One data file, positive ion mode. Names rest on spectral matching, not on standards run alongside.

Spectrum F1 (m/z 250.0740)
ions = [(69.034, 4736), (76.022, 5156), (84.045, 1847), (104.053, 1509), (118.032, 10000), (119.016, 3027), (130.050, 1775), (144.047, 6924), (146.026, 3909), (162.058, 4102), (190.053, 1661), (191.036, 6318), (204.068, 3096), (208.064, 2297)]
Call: C9H16NO5S+; most likely C9H15NO5S as [M+H]+. No structure assigned. Likely class: Carboxylic acids and derivatives. Estimated probability 1.00. tR 6.9 min.
Annotated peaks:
- 69.034 C4H5O+
- 76.022 C2H6NS+
- 84.045 C4H6NO+
- 104.053 C4H10NS+
- 118.032 C4H8NOS+
- 119.016 C4H7O2S+
- 130.050 C5H8NO3+
- 144.047 C6H10NOS+
- 146.026 C5H8NO2S+
- 162.058 C6H12NO2S+
- 190.053 C7H12NO3S+
- 191.036 C7H11O4S+
- 204.068 C8H14NO3S+
- 208.064 C7H14NO4S+
Ranked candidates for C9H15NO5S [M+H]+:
- CC(=O)NC(CSCC(C)C(=O)O)C(=O)O: 0.35
- 3-[(2R)-2-acetamido-2-carboxyethyl]sulfanylbutanoic acid, CC(=O)NC(CSC(C)CC(=O)O)C(=O)O: 0.26
- none of these: 0.39

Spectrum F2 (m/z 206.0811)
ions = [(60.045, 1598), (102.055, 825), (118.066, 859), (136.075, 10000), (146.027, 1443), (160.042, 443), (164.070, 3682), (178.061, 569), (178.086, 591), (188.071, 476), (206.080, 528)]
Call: Ion formula C11H12NO3+; adduct and structure open. Estimated probability 1.00. tR 7.0 min.
Annotated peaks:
- 60.045 C2H6NO+
- 102.055 C4H8NO2+
- 118.066 C8H8N+
- 136.075 C8H10NO+
- 164.070 C9H10NO2+
- 178.086 C10H12NO2+
- 188.071 C11H10NO2+
- 206.080 C11H12NO3+ (precursor)

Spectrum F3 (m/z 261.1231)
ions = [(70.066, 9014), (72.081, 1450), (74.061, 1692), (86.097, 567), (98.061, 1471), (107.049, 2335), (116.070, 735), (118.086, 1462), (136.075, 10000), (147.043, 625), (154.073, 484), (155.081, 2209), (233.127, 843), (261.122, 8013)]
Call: C14H16N2O3, seen as [M+H]+. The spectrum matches cyclo(tyrosyl-prolyl), O=C1C(Cc2ccc(O)cc2)N=C(O)C2CCCN12 (MSI level 2). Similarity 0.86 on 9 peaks. tR 7.0 min.
Annotated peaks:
- 70.066 C4H8N+ pyrrolinium (proline/pyrrolidine immonium)
- 98.061 C5H8NO+
- 107.049 C7H7O+ hydroxybenzyl
- 136.075 C8H10NO+ tyrosine immonium
- 147.043 C9H7O2+
- 155.081 C7H11N2O2+
- 233.127 C13H17N2O2+
- 261.122 C14H17N2O3+ (precursor)

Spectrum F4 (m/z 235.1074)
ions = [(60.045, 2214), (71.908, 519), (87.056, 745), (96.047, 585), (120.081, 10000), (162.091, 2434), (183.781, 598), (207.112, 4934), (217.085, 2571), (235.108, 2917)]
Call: C12H15N2O3+; most likely C12H14N2O3 as [M+H]+. No structure assigned. Likely class: Carboxylic acids and derivatives. Estimated probability 0.89. tR 7.0 min.
Annotated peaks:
- 60.045 C2H6NO+
- 87.056 C3H7N2O+
- 120.081 C8H10N+
- 162.091 C10H12NO+
- 207.112 C11H15N2O2+
- 235.108 C12H15N2O3+ (precursor)
Ranked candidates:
- CYCLO(-PHE-SER), O=C1NC(Cc2ccccc2)C(=O)NC1CO as [M+H]+: 0.19
- Ser-phe, NC(CO)C(=O)NC(Cc1ccccc1)C(=O)O as [M+H-H2O]+: 0.12
- none of these: 0.69

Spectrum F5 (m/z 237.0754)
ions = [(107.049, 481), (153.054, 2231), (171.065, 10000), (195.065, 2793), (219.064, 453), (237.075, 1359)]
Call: C12H13O5+; most likely C12H12O5 as [M+H]+. No structure assigned. Estimated probability 0.74. tR 7.0 min.
Annotated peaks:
- 107.049 C7H7O+
- 153.054 C8H9O3+
- 171.065 C8H11O4+
- 195.065 C10H11O4+
- 219.064 C12H11O4+
- 237.075 C12H13O5+ (precursor)

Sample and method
Source: Streptomyces coelicolor
Acquired on: Diones UltiMate 3000
Preparation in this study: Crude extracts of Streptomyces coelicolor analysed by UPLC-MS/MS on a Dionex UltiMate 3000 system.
Data set: Streptomyces data August 2019
MassIVE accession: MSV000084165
